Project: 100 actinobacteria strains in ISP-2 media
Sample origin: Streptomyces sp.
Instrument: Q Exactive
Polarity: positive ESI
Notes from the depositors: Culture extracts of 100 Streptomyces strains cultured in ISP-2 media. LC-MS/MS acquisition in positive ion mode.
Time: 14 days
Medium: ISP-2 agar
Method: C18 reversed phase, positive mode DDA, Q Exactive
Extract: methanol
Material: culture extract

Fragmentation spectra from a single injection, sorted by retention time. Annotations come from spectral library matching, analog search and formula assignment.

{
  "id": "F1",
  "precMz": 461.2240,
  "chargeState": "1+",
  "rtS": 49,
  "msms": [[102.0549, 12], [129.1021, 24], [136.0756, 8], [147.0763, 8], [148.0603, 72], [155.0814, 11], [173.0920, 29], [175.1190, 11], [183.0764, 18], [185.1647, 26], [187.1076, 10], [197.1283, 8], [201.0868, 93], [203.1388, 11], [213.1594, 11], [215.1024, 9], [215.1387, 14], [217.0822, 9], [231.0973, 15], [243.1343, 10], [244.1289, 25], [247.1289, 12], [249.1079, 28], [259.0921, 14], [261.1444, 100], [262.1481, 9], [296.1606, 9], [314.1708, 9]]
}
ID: C19H33N4O9+; most likely C19H32N4O9 as [M+H]+. No structure assigned. Class: Polypeptides. Estimated probability 0.97.
Peak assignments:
102.0549 = C4H8NO2+
129.1021 = C6H13N2O+
136.0756 = C8H10NO+
147.0763 = C5H11N2O3+
148.0603 = C5H10NO4+
155.0814 = C7H11N2O2+
173.0920 = C7H13N2O3+
175.1190 = C6H15N4O2+
183.0764 = C8H11N2O3+
185.1647 = C10H21N2O+
187.1076 = C8H15N2O3+
197.1283 = C10H17N2O2+
201.0868 = C8H13N2O4+
203.1388 = C9H19N2O3+
213.1594 = C11H21N2O2+
215.1024 = C9H15N2O4+
215.1387 = C10H19N2O3+
217.0822 = C8H13N2O5+
231.0973 = C9H15N2O5+
243.1343 = C11H19N2O4+
244.1289 = C10H18N3O4+
247.1289 = C10H19N2O5+
249.1079 = C9H17N2O6+
259.0921 = C10H15N2O6+
261.1444 = C11H21N2O5+
296.1606 = C14H22N3O4+
314.1708 = C14H24N3O5+

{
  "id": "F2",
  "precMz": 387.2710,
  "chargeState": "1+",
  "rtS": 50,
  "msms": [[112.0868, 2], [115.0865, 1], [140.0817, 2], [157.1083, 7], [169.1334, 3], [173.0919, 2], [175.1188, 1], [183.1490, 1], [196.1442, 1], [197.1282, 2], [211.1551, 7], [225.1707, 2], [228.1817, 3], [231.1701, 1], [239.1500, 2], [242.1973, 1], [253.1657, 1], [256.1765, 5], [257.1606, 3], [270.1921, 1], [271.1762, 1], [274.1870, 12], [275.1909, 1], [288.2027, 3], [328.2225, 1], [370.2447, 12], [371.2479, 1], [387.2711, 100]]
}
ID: Ion formula C17H35N6O4+; adduct and structure open. Class: Polypeptides. Estimated probability 1.00.
Peak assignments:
112.0868 = C5H10N3+
115.0865 = C5H11N2O+
140.0817 = C6H10N3O+
157.1083 = C6H13N4O+
169.1334 = C9H17N2O+
173.0919 = C7H13N2O3+
175.1188 = C6H15N4O2+
183.1490 = C10H19N2O+
196.1442 = C10H18N3O+
197.1282 = C10H17N2O2+
211.1551 = C10H19N4O+
225.1707 = C11H21N4O+
228.1817 = C10H22N5O+
231.1701 = C11H23N2O3+
239.1500 = C11H19N4O2+
242.1973 = C11H24N5O+
253.1657 = C12H21N4O2+
256.1765 = C11H22N5O2+
257.1606 = C11H21N4O3+
270.1921 = C12H24N5O2+
271.1762 = C12H23N4O3+
274.1870 = C11H24N5O3+
288.2027 = C12H26N5O3+ loss of C5H9NO
328.2225 = C16H30N3O4+ loss of CH5N3
370.2447 = C17H32N5O4+ loss of NH3
387.2711 = precursor

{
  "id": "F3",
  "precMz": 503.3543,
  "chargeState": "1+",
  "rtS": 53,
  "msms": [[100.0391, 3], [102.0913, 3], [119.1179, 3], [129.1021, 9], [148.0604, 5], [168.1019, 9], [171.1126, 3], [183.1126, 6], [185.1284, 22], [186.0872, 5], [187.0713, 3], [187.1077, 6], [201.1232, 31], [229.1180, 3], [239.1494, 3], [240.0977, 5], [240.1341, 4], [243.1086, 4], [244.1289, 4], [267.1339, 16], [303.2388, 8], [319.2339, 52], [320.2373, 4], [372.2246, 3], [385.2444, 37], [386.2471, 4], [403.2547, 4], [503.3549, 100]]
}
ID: C23H47N6O6+; most likely C23H46N6O6 as [M+H]+. No structure assigned. Class: Fatty Acyls. Estimated probability 0.96.
Peak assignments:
100.0391 = C4H6NO2+
102.0913 = C5H12NO+
119.1179 = C5H15N2O+
129.1021 = C6H13N2O+
148.0604 = C5H10NO4+
168.1019 = C9H14NO2+
171.1126 = C8H15N2O2+
183.1126 = C9H15N2O2+
185.1284 = C9H17N2O2+
186.0872 = C7H12N3O3+
187.0713 = C7H11N2O4+
187.1077 = C8H15N2O3+
201.1232 = C9H17N2O3+
229.1180 = C10H17N2O4+
240.0977 = C10H14N3O4+
240.1341 = C11H18N3O3+
243.1086 = C9H15N4O4+
244.1289 = C10H18N3O4+
303.2388 = C14H31N4O3+
319.2339 = C14H31N4O4+
372.2246 = C16H30N5O5+
385.2444 = C18H33N4O5+
403.2547 = C18H35N4O6+
503.3549 = precursor
Chance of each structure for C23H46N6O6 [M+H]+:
13% NCCCCCN(O)C(=O)CCC(=O)NCCCCCNC(=O)CCC(=O)N(O)CCCCCN
10% NCCCCCNC(=O)CCC(=O)N(O)CCCCCNC(=O)CCC(=O)N(O)CCCCCN (in silico)
77% other

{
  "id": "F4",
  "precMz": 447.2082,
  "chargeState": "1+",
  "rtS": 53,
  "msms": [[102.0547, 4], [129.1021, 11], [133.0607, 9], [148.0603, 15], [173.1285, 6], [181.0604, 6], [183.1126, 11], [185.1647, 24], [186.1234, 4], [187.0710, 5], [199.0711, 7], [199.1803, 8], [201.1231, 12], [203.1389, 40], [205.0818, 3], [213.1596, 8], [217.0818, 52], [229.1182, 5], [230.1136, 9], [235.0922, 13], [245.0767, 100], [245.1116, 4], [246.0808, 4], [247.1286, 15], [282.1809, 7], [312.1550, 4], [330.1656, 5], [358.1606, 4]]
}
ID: C18H31N4O9+; most likely C18H30N4O9 as [M+H]+. No structure assigned. Class: Polypeptides. Estimated probability 0.98.
Peak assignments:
129.1021 = C6H13N2O+
133.0607 = C4H9N2O3+
148.0603 = C5H10NO4+
173.1285 = C8H17N2O2+
181.0604 = C8H9N2O3+
183.1126 = C9H15N2O2+
185.1647 = C10H21N2O+
187.0710 = C7H11N2O4+
199.0711 = C8H11N2O4+
199.1803 = C11H23N2O+
201.1231 = C9H17N2O3+
203.1389 = C9H19N2O3+
213.1596 = C11H21N2O2+
217.0818 = C8H13N2O5+
229.1182 = C10H17N2O4+
230.1136 = C9H16N3O4+
235.0922 = C8H15N2O6+
245.0767 = C9H13N2O6+
247.1286 = C10H19N2O5+
282.1809 = C14H24N3O3+
330.1656 = C14H24N3O6+

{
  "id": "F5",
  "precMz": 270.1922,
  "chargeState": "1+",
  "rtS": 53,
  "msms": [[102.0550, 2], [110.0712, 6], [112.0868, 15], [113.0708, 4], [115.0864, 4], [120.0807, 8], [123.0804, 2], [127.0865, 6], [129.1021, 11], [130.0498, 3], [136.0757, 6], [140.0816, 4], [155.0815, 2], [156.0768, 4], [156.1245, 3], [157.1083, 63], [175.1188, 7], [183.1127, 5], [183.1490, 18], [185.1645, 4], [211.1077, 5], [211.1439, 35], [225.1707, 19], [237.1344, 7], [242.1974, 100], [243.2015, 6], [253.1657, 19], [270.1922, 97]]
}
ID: Ion formula probably C12H24N5O2+. Class: Carboxylic acids and derivatives. Estimated probability 0.83.
Peak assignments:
110.0712 = C5H8N3+
112.0868 = C5H10N3+
113.0708 = C5H9N2O+
120.0807 = C8H10N+
127.0865 = C6H11N2O+
129.1021 = C6H13N2O+
136.0757 = C8H10NO+
156.0768 = C6H10N3O2+
157.1083 = C6H13N4O+
175.1188 = C6H15N4O2+ loss of C6H9N
183.1127 = C9H15N2O2+ loss of C3H9N3
183.1490 = C10H19N2O+ loss of C2H5N3O
185.1645 = C10H21N2O+ loss of C2H3N3O
211.1439 = C11H19N2O2+ loss of CH5N3
225.1707 = C11H21N4O+ loss of CH3NO
242.1974 = C11H24N5O+ loss of CO
253.1657 = C12H21N4O2+ loss of NH3
270.1922 = precursor

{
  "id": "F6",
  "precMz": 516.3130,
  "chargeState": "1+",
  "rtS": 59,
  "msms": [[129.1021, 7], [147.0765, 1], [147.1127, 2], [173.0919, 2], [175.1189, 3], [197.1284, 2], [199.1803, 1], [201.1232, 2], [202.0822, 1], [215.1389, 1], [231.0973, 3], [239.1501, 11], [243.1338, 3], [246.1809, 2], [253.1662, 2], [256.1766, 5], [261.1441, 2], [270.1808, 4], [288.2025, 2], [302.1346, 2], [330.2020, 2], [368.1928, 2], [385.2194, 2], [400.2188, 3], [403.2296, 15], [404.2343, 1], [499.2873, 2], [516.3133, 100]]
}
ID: C22H42N7O7+; most likely C22H41N7O7 as [M+H]+. No structure assigned. Estimated probability 0.94.
Peak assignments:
129.1021 = C6H13N2O+
147.0765 = C5H11N2O3+
147.1127 = C6H15N2O2+
173.0919 = C7H13N2O3+
175.1189 = C6H15N4O2+
197.1284 = C10H17N2O2+
199.1803 = C11H23N2O+
201.1232 = C9H17N2O3+
202.0822 = C7H12N3O4+
215.1389 = C10H19N2O3+
231.0973 = C9H15N2O5+
243.1338 = C11H19N2O4+
246.1809 = C11H24N3O3+
253.1662 = C12H21N4O2+
256.1766 = C11H22N5O2+
261.1441 = C11H21N2O5+
270.1808 = C13H24N3O3+
288.2025 = C12H26N5O3+
302.1346 = C12H20N3O6+
330.2020 = C15H28N3O5+
368.1928 = C16H26N5O5+
385.2194 = C16H29N6O5+
400.2188 = C17H30N5O6+
403.2296 = C16H31N6O6+
499.2873 = C22H39N6O7+ loss of NH3
516.3133 = precursor

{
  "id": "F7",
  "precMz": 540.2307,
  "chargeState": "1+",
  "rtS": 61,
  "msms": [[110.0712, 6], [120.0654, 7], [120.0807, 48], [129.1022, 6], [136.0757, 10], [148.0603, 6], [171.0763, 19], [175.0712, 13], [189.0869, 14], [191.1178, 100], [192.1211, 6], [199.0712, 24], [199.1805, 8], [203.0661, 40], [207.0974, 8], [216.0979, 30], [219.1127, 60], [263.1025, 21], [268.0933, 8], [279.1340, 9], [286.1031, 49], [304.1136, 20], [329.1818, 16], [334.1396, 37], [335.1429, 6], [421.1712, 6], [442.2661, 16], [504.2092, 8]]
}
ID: C23H34N5O10+; most likely C23H33N5O10 as [M+H]+. No structure assigned. Class: Polypeptides. Estimated probability 1.00.
Peak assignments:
110.0712 = C5H8N3+
120.0654 = C4H10NO3+
120.0807 = C8H10N+
129.1022 = C6H13N2O+
136.0757 = C8H10NO+
148.0603 = C5H10NO4+
171.0763 = C7H11N2O3+
175.0712 = C6H11N2O4+
189.0869 = C7H13N2O4+
191.1178 = C11H15N2O+
199.0712 = C8H11N2O4+
199.1805 = C11H23N2O+
203.0661 = C7H11N2O5+
207.0974 = C7H15N2O5+
216.0979 = C8H14N3O4+
219.1127 = C12H15N2O2+
263.1025 = C13H15N2O4+
268.0933 = C11H14N3O5+
279.1340 = C14H19N2O4+
286.1031 = C11H16N3O6+
304.1136 = C11H18N3O7+
334.1396 = C16H20N3O5+
421.1712 = C19H25N4O7+
504.2092 = C23H30N5O8+ loss of 2 H2O

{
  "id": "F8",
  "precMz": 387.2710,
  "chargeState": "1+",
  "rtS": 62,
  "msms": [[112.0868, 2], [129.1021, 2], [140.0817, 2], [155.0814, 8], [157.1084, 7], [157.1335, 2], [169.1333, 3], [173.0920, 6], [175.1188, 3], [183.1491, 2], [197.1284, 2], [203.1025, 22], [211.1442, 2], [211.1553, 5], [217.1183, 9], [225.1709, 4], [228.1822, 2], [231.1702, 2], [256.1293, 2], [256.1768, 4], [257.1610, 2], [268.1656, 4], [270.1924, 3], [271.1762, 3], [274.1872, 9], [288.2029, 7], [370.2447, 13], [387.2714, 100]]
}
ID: Ion formula C17H35N6O4+; adduct and structure open. Class: Polypeptides. Estimated probability 1.00.
Peak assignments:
112.0868 = C5H10N3+
129.1021 = C6H13N2O+
140.0817 = C6H10N3O+
155.0814 = C7H11N2O2+
157.1084 = C6H13N4O+
157.1335 = C8H17N2O+
169.1333 = C9H17N2O+
173.0920 = C7H13N2O3+
175.1188 = C6H15N4O2+
183.1491 = C10H19N2O+
197.1284 = C10H17N2O2+
203.1025 = C8H15N2O4+
211.1442 = C11H19N2O2+
211.1553 = C10H19N4O+
217.1183 = C9H17N2O4+
225.1709 = C11H21N4O+
228.1822 = C10H22N5O+
231.1702 = C11H23N2O3+
256.1293 = C11H18N3O4+
256.1768 = C11H22N5O2+
257.1610 = C11H21N4O3+
268.1656 = C13H22N3O3+
270.1924 = C12H24N5O2+
271.1762 = C12H23N4O3+
274.1872 = C11H24N5O3+
288.2029 = C12H26N5O3+ loss of C5H9NO
370.2447 = C17H32N5O4+ loss of NH3
387.2714 = precursor

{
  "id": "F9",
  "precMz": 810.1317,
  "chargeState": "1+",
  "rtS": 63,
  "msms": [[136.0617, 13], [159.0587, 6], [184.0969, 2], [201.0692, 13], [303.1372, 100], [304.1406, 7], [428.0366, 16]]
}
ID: Acetyl-CoA, C23H38N7O17P3S, [M+H]+, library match (level 2). SMILES CC(=O)SCCNC(=O)CCNC(=O)C(O)C(C)(C)COP(=O)(O)OP(=O)(O)OCC1OC(n2cnc3c(N)ncnc32)C(O)C1OP(=O)(O)O. Compound class: Lipids and lipid-like molecules / Fatty Acyls.
Peak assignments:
136.0617 = C5H6N5+ protonated adenine
159.0587 = C6H11N2OS+

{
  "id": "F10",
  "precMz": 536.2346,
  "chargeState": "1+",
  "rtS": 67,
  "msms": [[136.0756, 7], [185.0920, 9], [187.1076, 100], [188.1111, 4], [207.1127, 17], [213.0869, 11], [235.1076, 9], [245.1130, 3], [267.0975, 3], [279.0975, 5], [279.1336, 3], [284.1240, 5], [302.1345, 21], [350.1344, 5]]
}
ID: C24H34N5O9+; most likely C24H33N5O9 as [M+H]+. No structure assigned. Class: Polypeptides. Estimated probability 0.99.
Peak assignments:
136.0756 = C8H10NO+
185.0920 = C8H13N2O3+
187.1076 = C8H15N2O3+
207.1127 = C11H15N2O2+
213.0869 = C9H13N2O4+
235.1076 = C12H15N2O3+
279.0975 = C13H15N2O5+
284.1240 = C12H18N3O5+
302.1345 = C12H20N3O6+
350.1344 = C16H20N3O6+
Chance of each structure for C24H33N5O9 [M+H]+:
16% CC(N)C(=O)NC(Cc1ccc(O)cc1)C(=O)NC(CC(=O)O)C(=O)N1CCCC1C(=O)NC(C)C(=O)O (in silico)
84% other

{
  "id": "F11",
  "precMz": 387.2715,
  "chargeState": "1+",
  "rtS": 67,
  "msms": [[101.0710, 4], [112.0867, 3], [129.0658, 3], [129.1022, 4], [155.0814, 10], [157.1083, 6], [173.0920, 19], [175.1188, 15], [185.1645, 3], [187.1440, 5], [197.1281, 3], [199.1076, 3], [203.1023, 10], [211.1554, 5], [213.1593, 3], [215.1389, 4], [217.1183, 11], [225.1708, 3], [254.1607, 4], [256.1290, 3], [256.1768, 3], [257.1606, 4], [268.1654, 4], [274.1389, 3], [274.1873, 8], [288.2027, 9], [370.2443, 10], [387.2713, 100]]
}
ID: Ion formula C17H35N6O4+; adduct and structure open. Class: Polypeptides. Estimated probability 0.99.
Peak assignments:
101.0710 = C4H9N2O+
112.0867 = C5H10N3+
129.0658 = C5H9N2O2+
129.1022 = C6H13N2O+
155.0814 = C7H11N2O2+
157.1083 = C6H13N4O+
173.0920 = C7H13N2O3+
175.1188 = C6H15N4O2+
185.1645 = C10H21N2O+
187.1440 = C9H19N2O2+
197.1281 = C10H17N2O2+
199.1076 = C9H15N2O3+
203.1023 = C8H15N2O4+
211.1554 = C10H19N4O+
213.1593 = C11H21N2O2+
215.1389 = C10H19N2O3+
217.1183 = C9H17N2O4+
225.1708 = C11H21N4O+
254.1607 = C11H20N5O2+
256.1290 = C11H18N3O4+
256.1768 = C11H22N5O2+
257.1606 = C11H21N4O3+
268.1654 = C13H22N3O3+
274.1389 = C9H18N6O4+•
274.1873 = C11H24N5O3+
288.2027 = C12H26N5O3+ loss of C5H9NO
370.2443 = C17H32N5O4+ loss of NH3
387.2713 = precursor

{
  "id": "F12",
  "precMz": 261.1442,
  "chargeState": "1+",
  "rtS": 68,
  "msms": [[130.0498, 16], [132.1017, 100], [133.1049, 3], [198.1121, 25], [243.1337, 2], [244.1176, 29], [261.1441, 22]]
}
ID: Ion formula C11H21N2O5+; adduct and structure open. Class: Carboxylic acids and derivatives. Estimated probability 1.00.
Peak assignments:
130.0498 = C5H8NO3+
132.1017 = C6H14NO2+
198.1121 = C10H16NO3+ loss of CH5NO2
244.1176 = C11H18NO5+ loss of NH3
261.1441 = precursor

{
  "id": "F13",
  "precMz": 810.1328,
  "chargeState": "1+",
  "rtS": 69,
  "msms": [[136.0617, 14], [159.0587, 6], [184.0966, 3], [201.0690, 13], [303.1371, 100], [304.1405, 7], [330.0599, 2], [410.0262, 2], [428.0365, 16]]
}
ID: [M+H]+, C23H38N7O17P3S, O=C(CCNC(=O)C(O)C(C)(C)COP(=O)(O)OP(=O)(O)OCC1OC(n2cnc3c(N)ncnc32)C(O)C1OP(=O)(O)O)NCCSC(C)=O, Acetyl-CoA [level 2]. Belongs to Fatty Acyls.
Peak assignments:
136.0617 = C5H6N5+ protonated adenine
159.0587 = C6H11N2OS+

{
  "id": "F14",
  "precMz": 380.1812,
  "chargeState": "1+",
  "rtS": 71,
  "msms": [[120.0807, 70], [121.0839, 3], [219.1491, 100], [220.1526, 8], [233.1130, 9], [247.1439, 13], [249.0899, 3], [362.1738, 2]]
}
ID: C18H26N3O6+; most likely C18H25N3O6 as [M+H]+. No structure assigned. Class: Polypeptides. Estimated probability 0.98.
Peak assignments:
120.0807 = C8H10N+
219.1491 = C13H19N2O+
233.1130 = C9H17N2O5+
247.1439 = C14H19N2O2+
Chance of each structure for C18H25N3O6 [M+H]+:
19% Phe-Val-Asp, CC(C)C(NC(=O)C(N)Cc1ccccc1)C(=O)NC(CC(=O)O)C(=O)O
3% Val-Phe-Asp, CC(C)C(N)C(=O)NC(Cc1ccccc1)C(=O)NC(CC(=O)O)C(=O)O
78% other

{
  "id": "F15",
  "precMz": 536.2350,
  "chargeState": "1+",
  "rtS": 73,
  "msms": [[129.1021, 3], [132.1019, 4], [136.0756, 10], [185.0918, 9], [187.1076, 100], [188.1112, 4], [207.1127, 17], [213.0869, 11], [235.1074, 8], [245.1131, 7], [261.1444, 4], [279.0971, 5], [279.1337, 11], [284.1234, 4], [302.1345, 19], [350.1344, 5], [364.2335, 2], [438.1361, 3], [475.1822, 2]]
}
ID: C24H34N5O9+; most likely C24H33N5O9 as [M+H]+. No structure assigned. Class: Polypeptides. Estimated probability 0.98.
Peak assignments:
132.1019 = C6H14NO2+
136.0756 = C8H10NO+
185.0918 = C8H13N2O3+
187.1076 = C8H15N2O3+
207.1127 = C11H15N2O2+
213.0869 = C9H13N2O4+
235.1074 = C12H15N2O3+
245.1131 = C10H17N2O5+
279.0971 = C13H15N2O5+
279.1337 = C14H19N2O4+
284.1234 = C12H18N3O5+
302.1345 = C12H20N3O6+
350.1344 = C16H20N3O6+
Chance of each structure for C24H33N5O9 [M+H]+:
16% CC(N)C(=O)NC(Cc1ccc(O)cc1)C(=O)NC(CC(=O)O)C(=O)N1CCCC1C(=O)NC(C)C(=O)O (in silico)
84% other

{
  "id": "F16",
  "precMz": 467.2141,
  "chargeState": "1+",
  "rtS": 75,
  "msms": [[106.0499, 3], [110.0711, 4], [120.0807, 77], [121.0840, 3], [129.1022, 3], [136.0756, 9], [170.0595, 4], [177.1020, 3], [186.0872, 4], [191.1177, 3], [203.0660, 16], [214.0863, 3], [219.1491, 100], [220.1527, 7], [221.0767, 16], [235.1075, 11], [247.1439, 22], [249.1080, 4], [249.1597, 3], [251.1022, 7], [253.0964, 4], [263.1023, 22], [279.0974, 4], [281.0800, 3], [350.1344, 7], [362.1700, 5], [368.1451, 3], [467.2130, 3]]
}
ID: C21H31N4O8+; most likely C21H30N4O8 as [M+H]+. No structure assigned. Class: Polypeptides. Estimated probability 1.00.
Peak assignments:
120.0807 = C8H10N+
136.0756 = C8H10NO+
203.0660 = C7H11N2O5+
219.1491 = C13H19N2O+
221.0767 = C7H13N2O6+
235.1075 = C12H15N2O3+
247.1439 = C14H19N2O2+
249.1080 = C9H17N2O6+
251.1022 = C12H15N2O4+
253.0964 = C15H13N2O2+
263.1023 = C13H15N2O4+
350.1344 = C16H20N3O6+
362.1700 = C18H24N3O5+
467.2130 = precursor
Chance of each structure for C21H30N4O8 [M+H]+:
10% CC(C)C(N)C(=O)NC(Cc1ccccc1)C(=O)NC(CC(=O)O)C(=O)NC(CO)C(=O)O (in silico)
90% other

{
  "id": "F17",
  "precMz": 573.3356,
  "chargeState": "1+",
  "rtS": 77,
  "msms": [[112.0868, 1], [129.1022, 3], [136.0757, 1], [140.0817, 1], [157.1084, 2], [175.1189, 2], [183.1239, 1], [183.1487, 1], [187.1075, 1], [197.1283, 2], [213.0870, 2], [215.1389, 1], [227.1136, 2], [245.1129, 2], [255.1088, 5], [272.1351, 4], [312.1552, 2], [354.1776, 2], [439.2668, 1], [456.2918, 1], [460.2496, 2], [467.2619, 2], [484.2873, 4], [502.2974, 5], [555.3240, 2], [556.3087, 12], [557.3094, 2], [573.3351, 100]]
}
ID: C24H45N8O8+; most likely C24H44N8O8 as [M+H]+. No structure assigned. Estimated probability 0.91.
Peak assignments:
112.0868 = C5H10N3+
129.1022 = C6H13N2O+
136.0757 = C8H10NO+
140.0817 = C6H10N3O+
157.1084 = C6H13N4O+
175.1189 = C6H15N4O2+
183.1239 = C8H15N4O+
183.1487 = C10H19N2O+
187.1075 = C8H15N2O3+
197.1283 = C10H17N2O2+
213.0870 = C9H13N2O4+
215.1389 = C10H19N2O3+
245.1129 = C10H17N2O5+
354.1776 = C15H24N5O5+
439.2668 = C20H35N6O5+
456.2918 = C20H38N7O5+
460.2496 = C18H34N7O7+
467.2619 = C21H35N6O6+
484.2873 = C21H38N7O6+ loss of C3H7NO2
502.2974 = C21H40N7O7+ loss of C3H5NO
555.3240 = C24H43N8O7+ loss of H2O
556.3087 = C24H42N7O8+ loss of NH3
573.3351 = precursor

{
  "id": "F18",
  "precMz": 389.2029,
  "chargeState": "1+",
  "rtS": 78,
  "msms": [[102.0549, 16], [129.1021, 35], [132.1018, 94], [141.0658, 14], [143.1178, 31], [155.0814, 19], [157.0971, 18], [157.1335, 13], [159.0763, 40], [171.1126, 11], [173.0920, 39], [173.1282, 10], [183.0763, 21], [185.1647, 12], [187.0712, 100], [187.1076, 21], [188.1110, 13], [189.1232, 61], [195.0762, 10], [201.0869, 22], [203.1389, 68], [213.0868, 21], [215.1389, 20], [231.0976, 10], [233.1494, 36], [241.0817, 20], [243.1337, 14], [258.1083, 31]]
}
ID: C16H29N4O7+; most likely C16H28N4O7 as [M+H]+. No structure assigned. Estimated probability 0.95.
Peak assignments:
102.0549 = C4H8NO2+
129.1021 = C6H13N2O+
132.1018 = C6H14NO2+
141.0658 = C6H9N2O2+
143.1178 = C7H15N2O+
155.0814 = C7H11N2O2+
157.0971 = C7H13N2O2+
157.1335 = C8H17N2O+
159.0763 = C6H11N2O3+
171.1126 = C8H15N2O2+
173.0920 = C7H13N2O3+
173.1282 = C8H17N2O2+
183.0763 = C8H11N2O3+
185.1647 = C10H21N2O+
187.0712 = C7H11N2O4+
187.1076 = C8H15N2O3+
189.1232 = C8H17N2O3+
195.0762 = C9H11N2O3+
201.0869 = C8H13N2O4+
203.1389 = C9H19N2O3+
213.0868 = C9H13N2O4+
215.1389 = C10H19N2O3+
231.0976 = C9H15N2O5+
233.1494 = C10H21N2O4+
241.0817 = C10H13N2O5+
243.1337 = C11H19N2O4+
258.1083 = C10H16N3O5+

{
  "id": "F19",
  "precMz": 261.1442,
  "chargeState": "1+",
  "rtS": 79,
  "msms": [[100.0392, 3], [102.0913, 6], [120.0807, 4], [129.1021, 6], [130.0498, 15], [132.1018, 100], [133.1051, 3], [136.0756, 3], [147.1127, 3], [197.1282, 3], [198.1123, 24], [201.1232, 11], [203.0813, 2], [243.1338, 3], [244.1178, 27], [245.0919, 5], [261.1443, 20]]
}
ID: Ion formula C11H21N2O5+; adduct and structure open. Class: Carboxylic acids and derivatives. Estimated probability 1.00.
Peak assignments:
102.0913 = C5H12NO+
129.1021 = C6H13N2O+
130.0498 = C5H8NO3+
132.1018 = C6H14NO2+
198.1123 = C10H16NO3+ loss of CH5NO2
201.1232 = C9H17N2O3+ loss of C2H4O2
244.1178 = C11H18NO5+ loss of NH3
261.1443 = precursor

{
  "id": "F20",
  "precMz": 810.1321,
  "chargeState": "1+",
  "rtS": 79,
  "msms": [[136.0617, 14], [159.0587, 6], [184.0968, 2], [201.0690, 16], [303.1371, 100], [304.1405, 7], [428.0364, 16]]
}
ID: C23H38N7O17P3S, seen as [M+H]+. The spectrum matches Acetyl-CoA, CC(=O)SCCNC(=O)CCNC(=O)C(O)C(C)(C)COP(=O)(O)OP(=O)(O)OCC1OC(n2cnc3c(N)ncnc32)C(O)C1OP(=O)(O)O (MSI level 2). Belongs to Lipids and lipid-like molecules / Fatty Acyls.
Peak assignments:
136.0617 = C5H6N5+ protonated adenine
159.0587 = C6H11N2OS+

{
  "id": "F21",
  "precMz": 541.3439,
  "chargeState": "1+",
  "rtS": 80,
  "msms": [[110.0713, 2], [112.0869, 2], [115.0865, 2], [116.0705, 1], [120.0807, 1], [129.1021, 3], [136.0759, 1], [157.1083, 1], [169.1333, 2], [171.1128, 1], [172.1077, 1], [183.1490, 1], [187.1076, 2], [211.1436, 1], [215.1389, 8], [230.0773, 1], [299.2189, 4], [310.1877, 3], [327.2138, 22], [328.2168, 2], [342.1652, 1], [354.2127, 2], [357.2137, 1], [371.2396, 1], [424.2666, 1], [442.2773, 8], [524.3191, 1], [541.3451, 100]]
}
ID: Formula C24H44N8O6 ([M+H]+), rings plus double bonds: 7. No structure assigned.
Peak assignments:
110.0713 = C5H8N3+
112.0869 = C5H10N3+
115.0865 = C5H11N2O+
116.0705 = C5H10NO2+
120.0807 = C8H10N+
129.1021 = C6H13N2O+
136.0759 = C8H10NO+
157.1083 = C6H13N4O+
169.1333 = C9H17N2O+
171.1128 = C8H15N2O2+
172.1077 = C7H14N3O2+
183.1490 = C10H19N2O+
187.1076 = C8H15N2O3+
211.1436 = C11H19N2O2+
215.1389 = C10H19N2O3+
299.2189 = C13H27N6O2+
310.1877 = C14H24N5O3+
327.2138 = C14H27N6O3+
342.1652 = C15H24N3O6+
354.2127 = C16H28N5O4+
357.2137 = C16H29N4O5+
442.2773 = C19H36N7O5+ loss of C5H9NO
524.3191 = C24H42N7O6+ loss of NH3
541.3451 = precursor

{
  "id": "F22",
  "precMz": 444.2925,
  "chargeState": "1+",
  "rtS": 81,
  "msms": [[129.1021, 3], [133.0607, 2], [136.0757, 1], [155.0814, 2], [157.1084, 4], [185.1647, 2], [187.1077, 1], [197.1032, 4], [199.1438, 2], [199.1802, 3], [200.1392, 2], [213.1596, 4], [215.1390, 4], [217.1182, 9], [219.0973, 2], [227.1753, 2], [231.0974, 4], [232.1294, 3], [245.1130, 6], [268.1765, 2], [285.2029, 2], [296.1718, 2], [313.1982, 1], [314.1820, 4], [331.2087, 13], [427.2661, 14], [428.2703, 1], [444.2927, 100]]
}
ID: C19H38N7O5+; most likely C19H37N7O5 as [M+H]+. No structure assigned. Estimated probability 0.95.
Peak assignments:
129.1021 = C6H13N2O+
133.0607 = C4H9N2O3+
136.0757 = C8H10NO+
155.0814 = C7H11N2O2+
157.1084 = C6H13N4O+
185.1647 = C10H21N2O+
187.1077 = C8H15N2O3+
197.1032 = C8H13N4O2+
199.1438 = C10H19N2O2+
199.1802 = C11H23N2O+
200.1392 = C9H18N3O2+
213.1596 = C11H21N2O2+
215.1390 = C10H19N2O3+
217.1182 = C9H17N2O4+
219.0973 = C8H15N2O5+
227.1753 = C12H23N2O2+
231.0974 = C9H15N2O5+
245.1130 = C10H17N2O5+
268.1765 = C12H22N5O2+
285.2029 = C12H25N6O2+
296.1718 = C13H22N5O3+
313.1982 = C13H25N6O3+
314.1820 = C13H24N5O4+
331.2087 = C13H27N6O4+
427.2661 = C19H35N6O5+ loss of NH3
444.2927 = precursor
